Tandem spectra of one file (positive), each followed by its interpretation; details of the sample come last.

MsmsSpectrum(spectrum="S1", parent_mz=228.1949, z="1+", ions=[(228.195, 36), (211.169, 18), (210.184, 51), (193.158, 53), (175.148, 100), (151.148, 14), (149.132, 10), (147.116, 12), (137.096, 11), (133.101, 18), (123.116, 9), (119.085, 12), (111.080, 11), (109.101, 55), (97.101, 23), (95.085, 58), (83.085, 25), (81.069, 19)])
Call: Ion formula C13H26NO2+; adduct and structure open. Class: Fatty Acyls. RT = 8.2 min.
Fragment ions: m/z 81.069 C6H9+; m/z 83.085 C6H11+; m/z 95.085 C7H11+; m/z 97.101 C7H13+; m/z 109.101 C8H13+; m/z 111.080 C7H11O+; m/z 119.085 C9H11+; m/z 123.116 C9H15+; m/z 133.101 C10H13+ (C3H13NO2 lost); m/z 147.116 C11H15+ (C2H11NO2 lost); m/z 149.132 C11H17+ (C2H9NO2 lost); m/z 151.148 C11H19+ (C2H7NO2 lost); m/z 175.148 C13H19+ (2 H2O + NH3 lost); m/z 193.158 C13H21O+ (H2O + NH3 lost); m/z 210.184 C13H24NO+ (H2O lost); m/z 211.169 C13H23O2+ (NH3 lost); m/z 228.195 precursor

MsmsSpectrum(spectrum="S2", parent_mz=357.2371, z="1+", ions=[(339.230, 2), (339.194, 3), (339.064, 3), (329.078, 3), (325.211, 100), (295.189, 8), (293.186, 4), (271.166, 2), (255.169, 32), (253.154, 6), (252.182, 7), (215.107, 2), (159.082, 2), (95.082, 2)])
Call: Ion formula C18H33N2O5+; adduct and structure open. RT = 8.3 min.
Fragment ions: m/z 253.154 C13H21N2O3+; m/z 255.169 C13H23N2O3+; m/z 295.189 C17H27O4+ (CH6N2O lost); m/z 325.211 C17H29N2O4+ (CH4O lost)

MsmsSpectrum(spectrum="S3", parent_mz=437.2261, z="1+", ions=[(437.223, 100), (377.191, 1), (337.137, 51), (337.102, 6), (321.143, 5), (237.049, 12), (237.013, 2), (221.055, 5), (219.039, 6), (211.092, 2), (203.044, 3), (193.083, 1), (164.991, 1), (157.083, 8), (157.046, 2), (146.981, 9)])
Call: Ion C18H39NaO8P+, likely [M+Na]+ of C18H39O8P; structure open. RT = 8.4 min.
Chance of each structure for C18H39O8P [M+Na]+: bis(2-butoxyethyl) 2-(4-hydroxybutoxy)ethyl phosphate, CCCCOCCOP(=O)(OCCOCCCC)OCCOCCCCO (0.36); bis(2-butoxyethyl) 2-(3-hydroxybutoxy)ethyl phosphate, CCCCOCCOP(=O)(OCCOCCCC)OCCOCCC(C)O (0.25); bis(2-butoxyethyl) 2-(2-hydroxybutoxy)ethyl phosphate, CCCCOCCOP(=O)(OCCOCCCC)OCCOCC(O)CC (in silico) (0.04); not listed (0.35)
Fragment ions: m/z 146.981 C2H5NaO4P+; m/z 157.083 C6H14NaO3+; m/z 203.044 C6H13NaO4P+; m/z 219.039 C6H13NaO5P+; m/z 221.055 C6H15NaO5P+; m/z 237.049 C6H15NaO6P+; m/z 337.137 C12H27NaO7P+; m/z 437.223 precursor

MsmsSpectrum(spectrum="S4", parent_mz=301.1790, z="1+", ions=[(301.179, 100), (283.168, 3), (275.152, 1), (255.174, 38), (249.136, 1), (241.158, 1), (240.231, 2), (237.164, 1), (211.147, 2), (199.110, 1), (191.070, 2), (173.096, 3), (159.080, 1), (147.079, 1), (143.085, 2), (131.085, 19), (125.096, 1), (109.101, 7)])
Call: Ion formula C19H25O3+; adduct and structure open. RT = 8.4 min.
Fragment ions: m/z 109.101 C8H13+; m/z 131.085 C10H11+; m/z 143.085 C11H11+; m/z 173.096 C12H13O+; m/z 191.070 C11H11O3+; m/z 211.147 C16H19+ (C3H6O3 lost); m/z 255.174 C18H23O+ (CH2O2 lost); m/z 283.168 C19H23O2+ (H2O lost); m/z 301.179 precursor

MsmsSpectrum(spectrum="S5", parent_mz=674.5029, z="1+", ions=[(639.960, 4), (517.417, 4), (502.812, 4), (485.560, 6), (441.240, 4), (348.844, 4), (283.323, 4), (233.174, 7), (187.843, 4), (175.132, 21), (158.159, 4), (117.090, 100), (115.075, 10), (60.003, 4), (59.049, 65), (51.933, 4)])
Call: [M+NH4]+ of C33H68O12: PPG (11), CC(O)COC(C)COC(C)COC(C)COC(C)COC(C)COC(C)COC(C)COC(C)COC(C)COC(C)CO. RT = 8.7 min.
Chance of each structure for C33H68O12 [M+NH4]+: PPG (11), CC(O)COC(C)COC(C)COC(C)COC(C)COC(C)COC(C)COC(C)COC(C)COC(C)COC(C)CO (0.90); not listed (0.10)
Fragment ions: m/z 59.049 C3H7O+; m/z 115.075 C6H11O2+; m/z 117.090 C6H13O2+; m/z 175.132 C9H19O3+; m/z 233.174 C12H25O4+

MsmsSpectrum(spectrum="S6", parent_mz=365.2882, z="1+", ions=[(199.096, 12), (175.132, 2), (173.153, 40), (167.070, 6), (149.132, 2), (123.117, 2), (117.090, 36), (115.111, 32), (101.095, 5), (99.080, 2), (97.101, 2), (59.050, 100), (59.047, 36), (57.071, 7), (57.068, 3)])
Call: Ion C19H41O6+, likely [M+H]+ of C19H40O6; structure open. RT = 8.7 min.
Chance of each structure for C19H40O6 [M+H]+: 5,8,11,14-tetramethyl-4,7,10,13,16-pentaoxaicosan-2-ol, CCCCOCC(C)OCC(C)OCC(C)OCC(C)OCC(C)O (0.11); CCCCOC(C)COC(C)COC(C)COC(C)COC(C)CO (0.10); CC(C)COC(C)COC(C)COC(C)COC(C)COC(C)CO (0.05); not listed (0.74)
Fragment ions: m/z 59.050 C3H7O+; m/z 101.095 C6H13O+; m/z 115.111 C7H15O+; m/z 117.090 C6H13O2+; m/z 173.153 C10H21O2+

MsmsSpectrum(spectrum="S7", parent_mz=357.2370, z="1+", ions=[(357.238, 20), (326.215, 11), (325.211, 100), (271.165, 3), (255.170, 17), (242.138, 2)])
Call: Ion formula C18H33N2O5+; adduct and structure open. RT = 8.8 min.
Fragment ions: m/z 255.170 C13H23N2O3+; m/z 325.211 C17H29N2O4+ (CH4O lost); m/z 357.238 precursor

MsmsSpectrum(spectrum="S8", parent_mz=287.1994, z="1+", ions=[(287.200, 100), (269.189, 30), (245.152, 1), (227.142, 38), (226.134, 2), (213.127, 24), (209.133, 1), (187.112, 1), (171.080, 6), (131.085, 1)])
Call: Ion C19H27O2+, likely [M+H]+ of C19H26O2; structure open. RT = 8.8 min.
Chance of each structure for C19H26O2 [M+H]+: 19-Nor-4-hydroxyabieta-8,11,13-trien-7-one, CC(C)c1ccc2c(c1)C(=O)CC1C(C)(O)CCCC21C (0.40); 1,12-dihydroxy-20-norabieta-5(10),8,11,13-tetraene, CC(C)c1cc2c(cc1O)C1=C(CC2)C(C)(C)CCC1O (0.10); COc1cc2c(cc1C(C)C)C=C1C(C)(O)CCCC12C (0.06); not listed (0.44)
Fragment ions: m/z 171.080 C12H11O+; m/z 213.127 C15H17O+ (C4H10O lost); m/z 227.142 C16H19O+ (C3H8O lost); m/z 269.189 C19H25O+ (H2O lost); m/z 287.200 precursor

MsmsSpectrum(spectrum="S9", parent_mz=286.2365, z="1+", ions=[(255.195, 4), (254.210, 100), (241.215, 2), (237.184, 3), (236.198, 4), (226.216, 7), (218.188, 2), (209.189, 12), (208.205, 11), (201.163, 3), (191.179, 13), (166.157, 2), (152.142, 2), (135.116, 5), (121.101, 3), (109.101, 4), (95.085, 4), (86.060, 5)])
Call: Ion C16H32NO3+, likely [M+H]+ of C16H31NO3; structure open. RT = 8.9 min.
Fragment ions: m/z 86.060 C4H8NO+; m/z 109.101 C8H13+; m/z 135.116 C10H15+; m/z 191.179 C14H23+ (C2H9NO3 lost); m/z 208.205 C14H26N+ (C2H6O3 lost); m/z 209.189 C14H25O+ (C2H7NO2 lost); m/z 226.216 C14H28NO+ (C2H4O2 lost); m/z 254.210 C15H28NO2+ (CH4O lost); m/z 255.195 C15H27O3+ (CH5N lost)

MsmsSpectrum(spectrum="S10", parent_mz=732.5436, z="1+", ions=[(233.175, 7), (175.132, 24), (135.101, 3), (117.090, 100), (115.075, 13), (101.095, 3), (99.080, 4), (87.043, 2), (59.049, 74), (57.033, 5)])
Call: [M+NH4]+ of C36H74O13: PPG (12), CC(O)COC(C)COC(C)COC(C)COC(C)COC(C)COC(C)COC(C)COC(C)COC(C)COC(C)COC(C)CO. RT = 9.0 min.
Chance of each structure for C36H74O13 [M+NH4]+: PPG (12), CC(O)COC(C)COC(C)COC(C)COC(C)COC(C)COC(C)COC(C)COC(C)COC(C)COC(C)COC(C)CO (0.94); not listed (0.06)
Fragment ions: m/z 57.033 C3H5O+; m/z 59.049 C3H7O+; m/z 99.080 C6H11O+; m/z 115.075 C6H11O2+; m/z 117.090 C6H13O2+; m/z 175.132 C9H19O3+; m/z 233.175 C12H25O4+

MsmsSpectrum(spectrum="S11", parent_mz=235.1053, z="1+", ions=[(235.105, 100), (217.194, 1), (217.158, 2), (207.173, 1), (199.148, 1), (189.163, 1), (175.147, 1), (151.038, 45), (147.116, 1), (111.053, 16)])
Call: Unknown. RT = 9.1 min

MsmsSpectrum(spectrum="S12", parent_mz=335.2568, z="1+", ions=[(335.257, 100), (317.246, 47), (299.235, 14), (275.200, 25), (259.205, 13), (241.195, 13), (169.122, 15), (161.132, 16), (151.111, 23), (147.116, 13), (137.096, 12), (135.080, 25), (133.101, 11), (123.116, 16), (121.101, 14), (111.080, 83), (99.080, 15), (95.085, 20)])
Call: Ion C21H35O3+, likely [M+H]+ of C21H34O3; structure open. RT = 9.1 min.
Fragment ions: m/z 95.085 C7H11+; m/z 99.080 C6H11O+; m/z 111.080 C7H11O+; m/z 121.101 C9H13+; m/z 123.116 C9H15+; m/z 133.101 C10H13+; m/z 135.080 C9H11O+; m/z 137.096 C9H13O+; m/z 147.116 C11H15+; m/z 151.111 C10H15O+; m/z 161.132 C12H17+; m/z 169.122 C10H17O2+; m/z 241.195 C18H25+ (C3H10O3 lost); m/z 259.205 C18H27O+ (C3H8O2 lost); m/z 275.200 C18H27O2+ (C3H8O lost); m/z 299.235 C21H31O+ (2 H2O lost); m/z 317.246 C21H33O2+ (H2O lost); m/z 335.257 precursor

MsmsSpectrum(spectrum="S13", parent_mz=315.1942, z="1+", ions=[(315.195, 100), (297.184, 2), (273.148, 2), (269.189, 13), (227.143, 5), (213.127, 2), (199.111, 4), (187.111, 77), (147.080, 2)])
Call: Putatively 1,4a-dimethyl-9-oxo-7-propan-2-yl-3,4,10,10a-tetrahydro-2H-phenanthrene-1-carboxylic acid (C20H26O3, [M+H]+): CC(C)c1ccc2c(c1)C(=O)CC1C(C)(C(=O)O)CCCC21C. RT = 9.2 min.
Fragment ions: m/z 147.080 C10H11O+; m/z 187.111 C13H15O+; m/z 199.111 C14H15O+; m/z 213.127 C15H17O+; m/z 227.143 C16H19O+ (C4H8O2 lost); m/z 269.189 C19H25O+ (CH2O2 lost); m/z 273.148 C17H21O3+ (C3H6 lost); m/z 315.195 precursor

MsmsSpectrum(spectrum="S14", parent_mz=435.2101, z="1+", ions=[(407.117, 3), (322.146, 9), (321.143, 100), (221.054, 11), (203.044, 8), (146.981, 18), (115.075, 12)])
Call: Ion C18H37NaO8P+, likely [M+Na]+ of C18H37O8P; structure open. RT = 9.2 min.
Chance of each structure for C18H37O8P [M+Na]+: bis(2-butoxyethyl) 2-(4-oxobutoxy)ethyl phosphate, CCCCOCCOP(=O)(OCCOCCCC)OCCOCCCC=O (0.11); CCCCOCCOP(=O)(OCCOCCCC)OCCOC(=O)CCC (in silico) (0.08); CCCCOCCOP(=O)(OCCOCCCC)OCCOC(=O)C(C)C (in silico) (0.03); not listed (0.78)
Fragment ions: m/z 115.075 C6H11O2+; m/z 146.981 C2H5NaO4P+; m/z 203.044 C6H13NaO4P+; m/z 221.054 C6H15NaO5P+; m/z 321.143 C12H27NaO6P+

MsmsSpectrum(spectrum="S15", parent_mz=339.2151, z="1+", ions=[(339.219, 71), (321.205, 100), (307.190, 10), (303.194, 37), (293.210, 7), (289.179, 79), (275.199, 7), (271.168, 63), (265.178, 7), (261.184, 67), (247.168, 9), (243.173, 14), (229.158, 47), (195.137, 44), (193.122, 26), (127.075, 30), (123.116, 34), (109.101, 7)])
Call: No annotation. RT = 9.3 min

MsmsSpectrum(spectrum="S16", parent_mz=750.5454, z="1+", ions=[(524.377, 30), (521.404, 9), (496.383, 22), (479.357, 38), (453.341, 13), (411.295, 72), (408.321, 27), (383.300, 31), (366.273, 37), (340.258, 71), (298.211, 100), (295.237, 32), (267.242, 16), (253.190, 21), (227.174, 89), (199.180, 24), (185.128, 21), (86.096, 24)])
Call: Ion C39H72N7O7+, likely [M+H]+ of C39H71N7O7; structure open. RT = 9.4 min.
Chance of each structure for C39H71N7O7 [M+H]+: CC(C)CC1NC(=O)C(C)NC(=O)C(CC(C)C)NC(=O)C(CC(C)C)NC(=O)C(CC(C)C)NC(=O)C(CC(C)C)NC(=O)C(CC(C)C)NC1=O (in silico) (0.13); not listed (0.87)
Fragment ions: m/z 86.096 C5H12N+; m/z 185.128 C9H17N2O2+; m/z 199.180 C11H23N2O+; m/z 227.174 C12H23N2O2+; m/z 253.190 C14H25N2O2+; m/z 267.242 C16H31N2O+; m/z 295.237 C17H31N2O2+; m/z 298.211 C15H28N3O3+; m/z 340.258 C18H34N3O3+; m/z 366.273 C20H36N3O3+; m/z 383.300 C20H39N4O3+; m/z 408.321 C23H42N3O3+; m/z 411.295 C21H39N4O4+; m/z 453.341 C24H45N4O4+; m/z 479.357 C26H47N4O4+; m/z 496.383 C26H50N5O4+; m/z 521.404 C29H53N4O4+; m/z 524.377 C27H50N5O5+

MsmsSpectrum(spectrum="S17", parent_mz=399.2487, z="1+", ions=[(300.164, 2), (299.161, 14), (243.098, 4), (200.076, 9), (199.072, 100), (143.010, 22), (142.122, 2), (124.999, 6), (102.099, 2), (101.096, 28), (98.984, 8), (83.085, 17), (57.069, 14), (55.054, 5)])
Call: Putatively Tri(butoxyethyl)phosphate (C18H39O7P, [M+H]+): C(COP(=O)(OCCOCCCC)OCCOCCCC)OCCCC. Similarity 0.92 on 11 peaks. RT = 9.6 min.
Fragment ions: m/z 57.069 C4H9+; m/z 83.085 C6H11+; m/z 98.984 H4O4P+; m/z 101.096 C6H13O+; m/z 124.999 C2H6O4P+; m/z 143.010 C2H8O5P+; m/z 199.072 C6H16O5P+; m/z 243.098 C8H20O6P+; m/z 299.161 C12H28O6P+

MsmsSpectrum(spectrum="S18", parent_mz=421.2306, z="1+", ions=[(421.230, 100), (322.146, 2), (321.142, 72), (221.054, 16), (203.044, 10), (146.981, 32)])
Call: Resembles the [M+Na]+ spectrum of a known compound (CCCCOCCOP(=O)(OCCOCCCC)OCCOCCC(C)O, m/z 437.2275); the precursor differs by -O. Likely C18H39O7P, observed as [M+Na]+. Reads as one oxygen fewer (a deoxy form). The link is tentative. RT = 9.6 min.
Fragment ions: m/z 146.981 C2H5NaO4P+; m/z 203.044 C6H13NaO4P+; m/z 221.054 C6H15NaO5P+; m/z 321.142 C12H27NaO6P+; m/z 421.230 precursor

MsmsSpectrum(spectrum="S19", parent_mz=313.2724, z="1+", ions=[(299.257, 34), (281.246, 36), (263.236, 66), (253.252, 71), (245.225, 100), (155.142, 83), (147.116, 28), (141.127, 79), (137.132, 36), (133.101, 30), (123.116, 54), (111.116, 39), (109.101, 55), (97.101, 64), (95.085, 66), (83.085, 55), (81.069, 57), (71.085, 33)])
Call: Ion formula C19H37O3+; adduct and structure open. RT = 9.9 min.
Fragment ions: m/z 71.085 C5H11+; m/z 81.069 C6H9+; m/z 83.085 C6H11+; m/z 95.085 C7H11+; m/z 97.101 C7H13+; m/z 109.101 C8H13+; m/z 111.116 C8H15+; m/z 123.116 C9H15+; m/z 133.101 C10H13+; m/z 137.132 C10H17+; m/z 141.127 C9H17O+; m/z 147.116 C11H15+; m/z 155.142 C10H19O+; m/z 245.225 C18H29+ (CH8O3 lost); m/z 253.252 C17H33O+ (C2H4O2 lost); m/z 263.236 C18H31O+ (CH6O2 lost); m/z 281.246 C18H33O2+ (CH4O lost); m/z 299.257 C18H35O3+ (CH2 lost)

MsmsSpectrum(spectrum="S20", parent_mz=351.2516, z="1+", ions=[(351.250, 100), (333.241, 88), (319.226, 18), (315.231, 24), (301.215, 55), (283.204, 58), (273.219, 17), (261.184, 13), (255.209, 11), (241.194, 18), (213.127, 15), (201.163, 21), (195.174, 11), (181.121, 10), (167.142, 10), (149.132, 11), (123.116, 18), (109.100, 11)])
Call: Ion formula C21H35O4+; adduct and structure open. Class: Prenol lipids. RT = 10.0 min.
Fragment ions: m/z 109.100 C8H13+; m/z 123.116 C9H15+; m/z 149.132 C11H17+; m/z 167.142 C11H19O+; m/z 181.121 C11H17O2+; m/z 195.174 C13H23O+; m/z 201.163 C15H21+; m/z 241.194 C18H25+; m/z 255.209 C19H27+ (C2H8O4 lost); m/z 261.184 C17H25O2+ (C4H10O2 lost); m/z 273.219 C19H29O+ (C2H6O3 lost); m/z 283.204 C20H27O+ (CH8O3 lost); m/z 301.215 C20H29O2+ (CH6O2 lost); m/z 315.231 C21H31O2+ (2 H2O lost); m/z 319.226 C20H31O3+ (CH4O lost); m/z 333.241 C21H33O3+ (H2O lost); m/z 351.250 precursor

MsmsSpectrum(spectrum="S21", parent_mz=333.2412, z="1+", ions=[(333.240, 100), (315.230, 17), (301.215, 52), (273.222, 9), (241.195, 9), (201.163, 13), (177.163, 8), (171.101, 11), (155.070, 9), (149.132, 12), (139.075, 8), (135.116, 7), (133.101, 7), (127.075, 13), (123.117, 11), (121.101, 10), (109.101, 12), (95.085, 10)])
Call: Ion formula C21H33O3+; adduct and structure open. RT = 10.0 min.
Fragment ions: m/z 95.085 C7H11+; m/z 109.101 C8H13+; m/z 121.101 C9H13+; m/z 123.117 C9H15+; m/z 127.075 C7H11O2+; m/z 133.101 C10H13+; m/z 135.116 C10H15+; m/z 139.075 C8H11O2+; m/z 149.132 C11H17+; m/z 155.070 C8H11O3+; m/z 171.101 C9H15O3+; m/z 177.163 C13H21+; m/z 201.163 C15H21+; m/z 241.195 C18H25+ (C3H8O3 lost); m/z 301.215 C20H29O2+ (CH4O lost); m/z 315.230 C21H31O2+ (H2O lost); m/z 333.240 precursor

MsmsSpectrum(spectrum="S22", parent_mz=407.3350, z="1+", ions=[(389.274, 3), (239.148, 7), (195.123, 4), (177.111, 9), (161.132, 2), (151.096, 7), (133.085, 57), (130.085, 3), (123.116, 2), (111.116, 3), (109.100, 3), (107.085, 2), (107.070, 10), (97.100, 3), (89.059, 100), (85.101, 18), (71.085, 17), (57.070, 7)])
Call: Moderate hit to Laureth-5, CCCCCCCCCCCCOCCOCCOCCOCCOCCO; C22H46O6 as [M+H]+. The formula is firmer than the structure. The spectrum does not place double bonds or branches. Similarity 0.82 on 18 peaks. RT = 10.2 min.
Fragment ions: m/z 57.070 C4H9+; m/z 71.085 C5H11+; m/z 85.101 C6H13+; m/z 97.100 C7H13+; m/z 111.116 C8H15+; m/z 151.096 C6H15O4+; m/z 239.148 C10H23O6+

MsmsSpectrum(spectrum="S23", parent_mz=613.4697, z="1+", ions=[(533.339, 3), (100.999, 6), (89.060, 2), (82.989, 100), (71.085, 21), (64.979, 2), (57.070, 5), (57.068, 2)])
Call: No confident match or formula. RT = 10.6 min

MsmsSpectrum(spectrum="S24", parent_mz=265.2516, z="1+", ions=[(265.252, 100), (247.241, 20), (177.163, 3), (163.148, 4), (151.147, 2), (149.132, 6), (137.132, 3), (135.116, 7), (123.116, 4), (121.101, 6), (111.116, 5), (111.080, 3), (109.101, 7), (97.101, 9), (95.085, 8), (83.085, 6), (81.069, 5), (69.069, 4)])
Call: Ion formula C18H33O+; adduct and structure open. RT = 10.6 min.
Fragment ions: m/z 69.069 C5H9+; m/z 81.069 C6H9+; m/z 83.085 C6H11+; m/z 95.085 C7H11+; m/z 97.101 C7H13+; m/z 109.101 C8H13+; m/z 111.080 C7H11O+; m/z 111.116 C8H15+; m/z 121.101 C9H13+; m/z 123.116 C9H15+; m/z 135.116 C10H15+; m/z 137.132 C10H17+; m/z 149.132 C11H17+; m/z 151.147 C11H19+; m/z 163.148 C12H19+; m/z 177.163 C13H21+ (C5H12O lost); m/z 247.241 C18H31+ (H2O lost); m/z 265.252 precursor

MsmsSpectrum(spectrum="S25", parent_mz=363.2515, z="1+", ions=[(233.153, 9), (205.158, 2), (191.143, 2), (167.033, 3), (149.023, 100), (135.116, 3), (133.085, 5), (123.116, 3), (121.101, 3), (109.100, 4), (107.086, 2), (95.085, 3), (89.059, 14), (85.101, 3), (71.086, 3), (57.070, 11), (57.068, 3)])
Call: Ion C22H35O4+, likely [M+H]+ of C22H34O4; structure open. RT = 10.9 min.
Chance of each structure for C22H34O4 [M+H]+: Diisoheptyl phthalate, CC(C)CCCCOC(=O)c1ccccc1C(=O)OCCCCC(C)C (0.20); Diheptyl phthalate, CCCCCCCOC(=O)c1ccccc1C(=O)OCCCCCCC (0.20); bis(2,4-dimethylpentan-3-yl) benzene-1,2-dicarboxylate, CC(C)C(OC(=O)c1ccccc1C(=O)OC(C(C)C)C(C)C)C(C)C (0.05); not listed (0.55)
Fragment ions: m/z 57.070 C4H9+; m/z 149.023 C8H5O3+; m/z 233.153 C15H21O2+

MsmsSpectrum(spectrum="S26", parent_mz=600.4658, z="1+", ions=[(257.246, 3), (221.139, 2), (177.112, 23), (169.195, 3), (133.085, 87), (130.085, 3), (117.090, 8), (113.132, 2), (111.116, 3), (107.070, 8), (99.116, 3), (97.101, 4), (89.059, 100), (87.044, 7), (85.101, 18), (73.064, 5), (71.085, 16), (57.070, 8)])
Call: C30H62O10, seen as [M+NH4]+. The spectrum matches Polidocanol, CCCCCCCCCCCCOCCOCCOCCOCCOCCOCCOCCOCCOCCO (MSI level 2). Chain, branch and double-bond positions are not determined. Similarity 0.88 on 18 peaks. RT = 11.0 min.
Fragment ions: m/z 57.070 C4H9+; m/z 71.085 C5H11+; m/z 73.064 C4H9O+; m/z 85.101 C6H13+; m/z 87.044 C4H7O2+; m/z 89.059 C4H9O2+; m/z 97.101 C7H13+; m/z 99.116 C7H15+; m/z 107.070 C4H11O3+; m/z 111.116 C8H15+; m/z 113.132 C8H17+; m/z 117.090 C6H13O2+; m/z 133.085 C6H13O3+; m/z 169.195 C12H25+; m/z 177.112 C8H17O4+; m/z 257.246 C16H33O2+

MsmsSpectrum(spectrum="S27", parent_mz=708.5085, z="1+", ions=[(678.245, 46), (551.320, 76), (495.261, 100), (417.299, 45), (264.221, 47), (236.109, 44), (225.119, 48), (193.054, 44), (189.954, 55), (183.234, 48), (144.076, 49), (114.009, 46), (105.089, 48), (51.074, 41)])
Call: No annotation. RT = 11.1 min

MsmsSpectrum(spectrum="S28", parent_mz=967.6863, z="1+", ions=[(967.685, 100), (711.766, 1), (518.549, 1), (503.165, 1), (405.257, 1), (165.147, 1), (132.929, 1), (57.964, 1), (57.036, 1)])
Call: Unknown. RT = 11.2 min

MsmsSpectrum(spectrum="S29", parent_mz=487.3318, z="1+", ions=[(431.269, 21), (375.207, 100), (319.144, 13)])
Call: Ion C30H48O3P+, likely [M+H]+ of C30H47O3P; structure open. Class: Benzene and substituted derivatives. RT = 11.4 min.
Chance of each structure for C30H47O3P [M+H]+: CCP(=O)(Oc1ccc(C(C)(C)C)cc1C(C)(C)C)Oc1ccc(C(C)(C)C)cc1C(C)(C)C (in silico) (0.08); bis(2,4-ditert-butyl-6-methylphenyl) hydrogen phosphite, Cc1cc(C(C)(C)C)cc(C(C)(C)C)c1OP(O)Oc1c(C)cc(C(C)(C)C)cc1C(C)(C)C (0.06); bis(2,4-ditert-butylphenyl) ethyl phosphite, CCOP(Oc1ccc(C(C)(C)C)cc1C(C)(C)C)Oc1ccc(C(C)(C)C)cc1C(C)(C)C (0.04); bis(2,6-ditert-butyl-4-methylphenyl) hydrogen phosphite, Cc1cc(C(C)(C)C)c(OP(O)Oc2c(C(C)(C)C)cc(C)cc2C(C)(C)C)c(C(C)(C)C)c1 (0.04); not listed (0.78)
Fragment ions: m/z 319.144 C18H24O3P+; m/z 375.207 C22H32O3P+; m/z 431.269 C26H40O3P+ (C4H8 lost)

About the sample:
Source given for the study: environmental samples
Mass spectrometer: LTQ Orbitrap Elite
Material: sea spray aerosol on filter
Data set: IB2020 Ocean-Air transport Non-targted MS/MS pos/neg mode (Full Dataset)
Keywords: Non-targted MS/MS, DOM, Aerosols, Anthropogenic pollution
